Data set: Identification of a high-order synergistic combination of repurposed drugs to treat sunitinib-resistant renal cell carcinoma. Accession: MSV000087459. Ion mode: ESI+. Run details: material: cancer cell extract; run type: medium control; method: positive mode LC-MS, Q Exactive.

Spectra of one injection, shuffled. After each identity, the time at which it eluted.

{"id": "F1", "prec_mz": 398.1135, "charge_state": "1+", "msms": [[357.0871,999,"C16H18N2NaO4S+"],[198.0520,789,"C10H9NNaO2+"],[182.0241,457],[181.0731,87,"C10H10N2Na+"],[313.0971,81,"C15H18N2NaO2S+"],[358.0899,54],[239.0784,46,"C12H12N2NaO2+"],[199.0555,23],[285.1021,22],[253.1305,20]]}
-> Ion formula C18H21N3NaO4S+; adduct and structure open. This ion alone may not settle the call. (p = 0.97). tR 2.4 min.

{"id": "F2", "prec_mz": 468.3075, "charge_state": "1+", "msms": [[184.0729,999,"C5H15NO4P+"],[104.1069,789,"C5H14NO+"],[468.3076,563,"C22H47NO7P+ precursor"],[86.0967,252,"C5H12N+"],[124.9995,117,"C2H6O4P+"],[60.0814,83,"C3H10N+"],[450.2969,58,"C22H45NO6P+"],[285.2419,39],[232.9268,38],[250.9398,35],[380.8963,20]]}
-> lysophosphatidylcholine; LPC 14:0; C22H46NO7P; [M+H]+. Branching and the place of the chain on the backbone are not determined. tR 4.1 min.

{"id": "F3", "prec_mz": 520.3385, "charge_state": "1+", "msms": [[184.0729,999,"C5H15NO4P+"],[104.1069,805,"C5H14NO+"],[520.3385,538,"C26H51NO7P+ precursor"],[86.0967,307,"C5H12N+"],[124.9995,149,"C2H6O4P+"],[60.0814,85,"C3H10N+"],[502.3275,55,"C26H49NO6P+"],[81.0701,25],[71.0734,23]]}
-> Lipid: LPC 18:2 (C26H50NO7P, [M+H]+). Double-bond position and branching are not determined. tR 4.5 min.

{"id": "F4", "prec_mz": 546.3541, "charge_state": "1+", "msms": [[184.0729,999,"C5H15NO4P+"],[104.1069,803,"C5H14NO+"],[546.3540,540,"C28H53NO7P+ precursor"],[86.0966,337,"C5H12N+"],[124.9995,151,"C2H6O4P+"],[60.0814,96,"C3H10N+"],[528.3436,52,"C28H51NO6P+"]]}
-> Level 3: LPC 20:3 | C28H52NO7P | [M+H]+. Double-bond position and branching are not determined. tR 4.7 min.

{"id": "F5", "prec_mz": 528.1782, "charge_state": "1+", "msms": [[160.0424,999,"C6H10NO2S+"],[353.1158,914],[174.0581,734,"C7H12NO2S+"],[128.0526,644,"C6H10NS+"],[309.1256,494],[91.0544,158,"C7H7+"],[100.0392,147,"C4H6NO2+"],[136.0754,133,"C8H10NO+"],[114.0370,132,"C5H8NS+"],[217.0642,120],[177.1016,117,"C10H13N2O+"],[263.1204,114,"C14H19N2OS+"],[347.9907,114],[176.0705,79,"C10H10NO2+"],[146.0632,78,"C6H12NOS+"],[59.0610,67,"C2H7N2+"],[220.0432,56,"C11H10NO2S+"],[354.1175,55],[329.9802,54],[172.0428,53,"C7H10NO2S+"],[148.0753,53,"C9H10NO+"],[87.0265,49,"C4H7S+"]]}
-> Ion C26H30N3O7S+, likely [M+H]+ of C26H29N3O7S; structure open. Likely class: Peptidomimetics. (p = 0.93). tR 2.4 min.
Ranked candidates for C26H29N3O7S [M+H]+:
CC1(C)SC(C(NC(=O)Cc2ccccc2)C(=O)O)N(C(=O)CNC(=O)Cc2ccccc2)C1C(=O)O, p=19%
other, p=81%

{"id": "F6", "prec_mz": 691.1839, "charge_state": "1+", "msms": [[357.0871,999],[198.0520,676,"C10H9NNaO2+"],[182.0241,400],[181.0731,79,"C10H10N2Na+"],[313.0974,71],[358.0903,60],[239.0783,41,"C12H12N2NaO2+"],[199.0555,25],[253.1303,20],[285.1024,20]]}
-> Ion formula C32H36N4NaO8S2+; adduct and structure open. Likely class: Peptidomimetics. (p = 0.99). tR 2.3 min.

{"id": "F7", "prec_mz": 352.1313, "charge_state": "1+", "msms": [[160.0423,999,"C6H10NO2S+"],[176.0701,769,"C10H10NO2+"],[114.0369,247,"C5H8NS+"],[335.1051,111],[91.0543,94,"C7H7+ benzyl/tropylium"],[189.0687,58],[98.0237,57,"C4H4NO2+"],[177.0736,22]]}
-> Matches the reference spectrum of Penicillin G. Formula C16H18N2O4S, ion [M+NH4]+, structure CC1(C)SC2C(NC(=O)Cc3ccccc3)C(=O)N2C1C(=O)O. Compound class: Organic acids and derivatives / Carboxylic acids and derivatives. tR 2.3 min.

{"id": "F8", "prec_mz": 228.1950, "charge_state": "1+", "msms": [[95.0856,999,"C7H11+"],[109.1010,613,"C8H13+"],[175.1477,516,"C13H19+"],[81.0702,454,"C6H9+"],[83.0858,375,"C6H11+"],[67.0547,334,"C5H7+"],[193.1583,262,"C13H21O+"],[97.1012,249,"C7H13+"],[69.0704,168,"C5H9+"],[133.1009,132,"C10H13+"],[119.0853,127,"C9H11+"],[228.1952,120,"C13H26NO2+ precursor"],[55.0549,106,"C4H7+"],[211.1686,104,"C13H23O2+"],[93.0700,101,"C7H9+"],[151.1478,95,"C11H19+"],[111.0802,91,"C7H11O+"],[123.1162,85,"C9H15+"],[147.1165,78,"C11H15+"],[137.0958,70],[97.0648,62,"C6H9O+"],[107.0853,59,"C8H11+"]]}
-> Ion formula C13H26NO2+; adduct and structure open. Likely class: Fatty Acyls. (p = 1.00). tR 3.0 min.

{"id": "F9", "prec_mz": 568.3384, "charge_state": "1+", "msms": [[184.0728,999,"C5H15NO4P+"],[104.1069,846,"C5H14NO+"],[568.3381,520,"C30H51NO7P+ precursor"],[86.0966,368,"C5H12N+"],[124.9995,165,"C2H6O4P+"],[60.0814,110,"C3H10N+"],[550.3270,53,"C30H49NO6P+"],[71.0734,25]]}
-> Level 3: LPC 22:6 | C30H50NO7P | [M+H]+. The chain is known only by its carbons and double bonds. tR 4.5 min.

{"id": "F10", "prec_mz": 570.3538, "charge_state": "1+", "msms": [[184.0728,999,"C5H15NO4P+"],[104.1069,781,"C5H14NO+"],[570.3538,498,"C30H53NO7P+ precursor"],[86.0966,325,"C5H12N+"],[124.9995,155,"C2H6O4P+"],[60.0813,104,"C3H10N+"],[552.3431,49,"C30H51NO6P+"],[71.0734,23]]}
-> Level 3: LPC 22:5 | C30H52NO7P | [M+H]+. Double-bond position and branching are not determined. tR 4.6 min.

{"id": "F11", "prec_mz": 496.3383, "charge_state": "1+", "msms": [[184.0728,999,"C5H15NO4P+"],[104.1069,814,"C5H14NO+"],[496.3382,471,"C24H51NO7P+ precursor"],[86.0966,299,"C5H12N+"],[124.9995,135,"C2H6O4P+"],[60.0814,96,"C3H10N+"],[478.3281,59,"C24H49NO6P+"],[313.2722,29]]}
-> lysophosphatidylcholine; LPC 16:0; C24H50NO7P; [M+H]+. tR 4.7 min.
